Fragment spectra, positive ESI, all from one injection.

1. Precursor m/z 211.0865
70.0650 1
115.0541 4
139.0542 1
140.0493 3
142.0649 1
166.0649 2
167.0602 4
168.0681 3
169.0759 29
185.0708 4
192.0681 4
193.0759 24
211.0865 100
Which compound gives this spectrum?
Putatively 1-acetyl beta carboline (C13H10N2O, [M+H]+): O=C(C)c1nccc2c1[nH]c1ccccc12. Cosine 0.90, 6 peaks. Observed at 9.0 min.
Peak formulas, by exact mass: 211.0865: C13H11N2O+ precursor; 193.0759: C13H9N2+ (loss of H2O); 192.0681: C13H8N2+•; 185.0708: C11H9N2O+ (loss of C2H2); 169.0759: C11H9N2+ (loss of C2H2O); 167.0602: C11H7N2+ (loss of C2H4O); 166.0649: C12H8N+ (loss of CH3NO)

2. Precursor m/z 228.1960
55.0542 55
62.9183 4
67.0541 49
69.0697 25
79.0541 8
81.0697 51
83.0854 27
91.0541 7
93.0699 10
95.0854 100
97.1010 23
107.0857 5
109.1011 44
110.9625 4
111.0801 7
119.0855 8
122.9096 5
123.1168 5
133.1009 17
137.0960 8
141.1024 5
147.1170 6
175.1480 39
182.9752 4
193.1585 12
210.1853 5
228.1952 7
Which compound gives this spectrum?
Composition C13H26NO2+; not identified further. Observed at 8.9 min.
Peak formulas, by exact mass: 228.1952: C13H26NO2+ precursor; 210.1853: C13H24NO+ (loss of H2O); 193.1585: C13H21O+ (loss of H2O + NH3); 175.1480: C13H19+ (loss of 2 H2O + NH3); 147.1170: C11H15+ (loss of C2H11NO2); 133.1009: C10H13+ (loss of C3H13NO2); 123.1168: C9H15+; 119.0855: C9H11+; 111.0801: C7H11O+; 109.1011: C8H13+; 107.0857: C8H11+; 97.1010: C7H13+; 95.0854: C7H11+; 93.0699: C7H9+; 91.0541: C7H7+; 83.0854: C6H11+; 81.0697: C6H9+; 79.0541: C6H7+; 69.0697: C5H9+; 67.0541: C5H7+; 55.0542: C4H7+

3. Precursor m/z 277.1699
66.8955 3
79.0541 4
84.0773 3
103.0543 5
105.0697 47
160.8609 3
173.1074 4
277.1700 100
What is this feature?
Composition C19H21N2+; not identified further. Observed at 9.6 min.
Peak formulas, by exact mass: 277.1700: C19H21N2+ precursor; 173.1074: C11H13N2+; 105.0697: C8H9+; 103.0543: C8H7+; 79.0541: C6H7+

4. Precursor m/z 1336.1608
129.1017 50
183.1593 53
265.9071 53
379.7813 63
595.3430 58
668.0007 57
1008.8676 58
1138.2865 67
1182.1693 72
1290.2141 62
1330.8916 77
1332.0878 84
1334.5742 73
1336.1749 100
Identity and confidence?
No annotation. Observed at 9.1 min.

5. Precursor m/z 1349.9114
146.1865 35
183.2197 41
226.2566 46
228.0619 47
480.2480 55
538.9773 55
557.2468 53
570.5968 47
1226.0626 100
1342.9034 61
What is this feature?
No annotation. Observed at 9.5 min.

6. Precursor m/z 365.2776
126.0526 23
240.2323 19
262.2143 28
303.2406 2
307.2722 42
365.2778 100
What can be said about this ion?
[M+Na]+ of C19H38N2O3: Lauramidopropyl betaine, CCCCCCCCCCCC(=O)NCCC[N+](C)(C)CC(=O)[O-], or an isomer much like it. Likely class: Carboxylic acids and derivatives. Observed at 9.3 min.
Possible structures for C19H38N2O3 [M+Na]+ (probability): Lauramidopropyl betaine, CCCCCCCCCCCC(=O)NCCC[N+](C)(C)CC(=O)[O-], p=94%; something else, p=6%
Peak formulas, by exact mass: 365.2778: C19H38N2NaO3+ precursor; 307.2722: C17H36N2NaO+ (loss of C2H2O2); 303.2406: C17H32N2NaO+ (loss of C2H6O2); 262.2143: C15H29NNaO+; 240.2323: C15H30NO+; 126.0526: C4H9NNaO2+

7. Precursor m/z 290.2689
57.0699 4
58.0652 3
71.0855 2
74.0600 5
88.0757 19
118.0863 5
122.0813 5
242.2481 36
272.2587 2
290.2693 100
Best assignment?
Composition C16H36NO3+; not identified further. Likely class: Organonitrogen compounds. Observed at 9.6 min.
Peak formulas, by exact mass: 290.2693: C16H36NO3+ precursor; 272.2587: C16H34NO2+ (loss of H2O); 242.2481: C15H32NO+ (loss of CH4O2); 122.0813: C4H12NO3+; 118.0863: C5H12NO2+; 88.0757: C4H10NO+; 74.0600: C3H8NO+; 71.0855: C5H11+; 58.0652: C3H8N+; 57.0699: C4H9+

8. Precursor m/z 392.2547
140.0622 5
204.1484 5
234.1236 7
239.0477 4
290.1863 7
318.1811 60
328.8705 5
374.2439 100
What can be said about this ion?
Likely formula C21H33N3O4 ([M+H]+, ion C21H34N3O4+). Observed at 9.5 min.
Peak formulas, by exact mass: 374.2439: C21H32N3O3+ (loss of H2O); 318.1811: C17H24N3O3+ (loss of C4H10O); 290.1863: C16H24N3O2+; 234.1236: C12H16N3O2+; 204.1484: C12H18N3+

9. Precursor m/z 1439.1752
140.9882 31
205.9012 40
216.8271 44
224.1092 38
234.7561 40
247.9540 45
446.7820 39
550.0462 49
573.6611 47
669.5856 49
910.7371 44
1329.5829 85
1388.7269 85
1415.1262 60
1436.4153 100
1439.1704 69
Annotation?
Unknown. Observed at 9.2 min.

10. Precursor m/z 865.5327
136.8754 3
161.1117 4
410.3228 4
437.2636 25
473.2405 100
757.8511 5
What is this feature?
Not annotated. Observed at 9.0 min.

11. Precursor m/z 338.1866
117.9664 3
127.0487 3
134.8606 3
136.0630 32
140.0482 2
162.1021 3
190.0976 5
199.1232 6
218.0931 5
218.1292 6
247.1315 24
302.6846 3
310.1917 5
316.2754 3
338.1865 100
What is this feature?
Likely formula C20H23N3O2 ([M+H]+, ion C20H24N3O2+). Observed at 9.2 min.
Peak formulas, by exact mass: 338.1865: C20H24N3O2+ precursor; 310.1917: C19H24N3O+ (loss of CO); 247.1315: C13H17N3O2+•; 218.1292: C12H16N3O+; 218.0931: C11H12N3O2+; 199.1232: C13H15N2+; 190.0976: C10H12N3O+; 162.1021: C9H12N3+; 136.0630: C7H8N2O+•

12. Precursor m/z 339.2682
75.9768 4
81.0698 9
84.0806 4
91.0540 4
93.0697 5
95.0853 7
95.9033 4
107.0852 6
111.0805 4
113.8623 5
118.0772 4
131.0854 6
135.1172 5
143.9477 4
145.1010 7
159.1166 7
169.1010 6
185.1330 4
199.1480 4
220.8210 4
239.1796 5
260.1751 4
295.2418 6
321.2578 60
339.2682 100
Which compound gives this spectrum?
Best ion formula, uncertain: C24H35O+. Observed at 9.0 min.
Peak formulas, by exact mass: 339.2682: C24H35O+ precursor; 321.2578: C24H33+ (loss of H2O); 295.2418: C22H31+ (loss of C2H4O); 239.1796: C18H23+; 199.1480: C15H19+; 185.1330: C14H17+; 169.1010: C13H13+; 159.1166: C12H15+; 145.1010: C11H13+; 135.1172: C10H15+; 131.0854: C10H11+; 111.0805: C7H11O+; 107.0852: C8H11+; 95.0853: C7H11+; 93.0697: C7H9+; 91.0540: C7H7+; 81.0698: C6H9+

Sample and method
Source: Bifidobacterium longum
Mass spectrometer: Orbitrap Fusion Lumos
Study design: Bifidobacterium longum was grown for 8 hours with or without a bile salt hydrolase inhibitor (GR-7) and with cholic acid and deoxycholic acid. The study examines how inhibiting bile salt hydrolase changes the metabolome, with media and blank controls.
Preparation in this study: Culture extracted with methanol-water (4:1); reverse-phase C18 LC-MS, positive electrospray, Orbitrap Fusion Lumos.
Time: 8 hours
Method: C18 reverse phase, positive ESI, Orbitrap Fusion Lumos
Material: culture
Extract: methanol-water (4:1)
Treatment: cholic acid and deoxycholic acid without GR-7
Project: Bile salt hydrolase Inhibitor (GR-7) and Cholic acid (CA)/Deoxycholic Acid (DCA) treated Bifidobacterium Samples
Tags: Bifidobacterium, Bile Acids, GR-7
Accession: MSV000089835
